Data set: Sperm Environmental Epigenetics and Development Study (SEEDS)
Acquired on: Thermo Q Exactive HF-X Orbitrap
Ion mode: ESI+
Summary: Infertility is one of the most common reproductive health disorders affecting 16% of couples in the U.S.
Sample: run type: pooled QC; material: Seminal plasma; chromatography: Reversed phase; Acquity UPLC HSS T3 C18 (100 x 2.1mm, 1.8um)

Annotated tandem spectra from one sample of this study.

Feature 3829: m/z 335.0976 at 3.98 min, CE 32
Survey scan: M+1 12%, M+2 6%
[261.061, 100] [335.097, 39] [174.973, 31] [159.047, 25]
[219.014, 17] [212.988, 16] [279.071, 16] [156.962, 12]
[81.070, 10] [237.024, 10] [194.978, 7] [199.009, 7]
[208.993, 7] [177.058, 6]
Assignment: The ion is best explained as C13H19O10+.
Assigned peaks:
  81.070 C6H9+
  156.962 CHO9+
  174.973 CH3O10+
  194.978 C4H3O9+
  199.009 C4H7O9+
  208.993 C5H5O9+
  212.988 C4H5O10+
  219.014 C7H7O8+
  237.024 C7H9O9+ (C6H10O lost)
  261.061 C10H13O8+ (C3H6O2 lost)
  279.071 C10H15O9+ (C3H4O lost)
  335.097 C13H19O10+ (precursor)

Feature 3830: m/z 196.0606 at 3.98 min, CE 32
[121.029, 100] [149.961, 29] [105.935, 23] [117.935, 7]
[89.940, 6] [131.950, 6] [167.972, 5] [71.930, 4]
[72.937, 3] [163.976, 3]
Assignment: The ion is C9H10NO4+.
Assigned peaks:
  121.029 C7H5O2+ (C2H5NO2 lost)

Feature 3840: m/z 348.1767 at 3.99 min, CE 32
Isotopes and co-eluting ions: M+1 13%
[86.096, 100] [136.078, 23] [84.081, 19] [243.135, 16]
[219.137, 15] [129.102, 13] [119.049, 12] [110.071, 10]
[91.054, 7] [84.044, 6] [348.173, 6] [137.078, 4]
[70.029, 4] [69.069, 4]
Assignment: Likely formula C14H25N3O7 ([M+H]+, ion C14H26N3O7+).
Candidates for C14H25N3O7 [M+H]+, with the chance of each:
  CC(C)CC(NC(=O)CCC(N)C(=O)O)C(=O)NC(CO)C(=O)O (0.08)
  Ile-Glu-Ser, CCC(C)C(N)C(=O)NC(CCC(=O)O)C(=O)NC(CO)C(=O)O (0.04)
  CCC(C)C(NC(=O)CCC(N)C(=O)O)C(=O)NC(CO)C(=O)O (in silico) (0.04)
  none of these (0.84)
Assigned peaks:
  84.044 C4H6NO+
  84.081 C5H10N+
  86.096 C5H12N+
  91.054 C7H7+
  110.071 C5H8N3+
  119.049 C8H7O+
  129.102 C6H13N2O+
  219.137 C12H17N3O+•
  243.135 C11H19N2O4+
  348.173 C14H26N3O7+ (precursor)

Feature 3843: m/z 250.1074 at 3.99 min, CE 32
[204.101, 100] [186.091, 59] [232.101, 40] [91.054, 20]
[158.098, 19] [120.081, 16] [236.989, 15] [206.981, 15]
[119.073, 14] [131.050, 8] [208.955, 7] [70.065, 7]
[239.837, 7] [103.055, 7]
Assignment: The ion is C13H16NO4+. Class: Carboxylic acids and derivatives.
Candidates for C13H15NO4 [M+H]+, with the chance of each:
  2-[(2-oxooxolan-3-yl)amino]-3-phenylpropanoic acid, O=C(O)C(Cc1ccccc1)NC1CCOC1=O (0.08)
  2-(4-hydroxy-2-oxopyrrolidin-1-yl)-3-phenylpropanoic acid, O=C(O)C(Cc1ccccc1)N1CC(O)CC1=O (0.03)
  none of these (0.89)
Assigned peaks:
  70.065 C4H8N+
  91.054 C7H7+
  103.055 C8H7+
  119.073 C8H9N+•
  120.081 C8H10N+
  131.050 C9H7O+
  158.098 C11H12N+ (C2H4O4 lost)
  186.091 C12H12NO+ (CH2O2 + H2O lost)
  204.101 C12H14NO2+ (CH2O2 lost)

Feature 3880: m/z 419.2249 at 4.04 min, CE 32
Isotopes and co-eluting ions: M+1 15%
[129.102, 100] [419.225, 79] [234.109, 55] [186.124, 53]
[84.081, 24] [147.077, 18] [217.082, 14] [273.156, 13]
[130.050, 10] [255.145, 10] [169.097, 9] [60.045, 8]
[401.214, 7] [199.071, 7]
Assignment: Likely formula C16H30N6O7 ([M+H]+, ion C16H31N6O7+). Class: Polypeptides.
Candidates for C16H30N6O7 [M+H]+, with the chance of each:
  NCCCCC(NC(=O)CN)C(=O)NC(CO)C(=O)NC(CCC(N)=O)C(=O)O (in silico) (0.18)
  none of these (0.82)
Assigned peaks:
  60.045 C2H6NO+
  84.081 C5H10N+
  129.102 C6H13N2O+
  130.050 C5H8NO3+
  147.077 C5H11N2O3+
  169.097 C8H13N2O2+
  186.124 C8H16N3O2+
  199.071 C8H11N2O4+
  217.082 C8H13N2O5+
  234.109 C8H16N3O5+
  255.145 C11H19N4O3+
  273.156 C11H21N4O4+
  401.214 C16H29N6O6+ (H2O lost)
  419.225 C16H31N6O7+ (precursor)
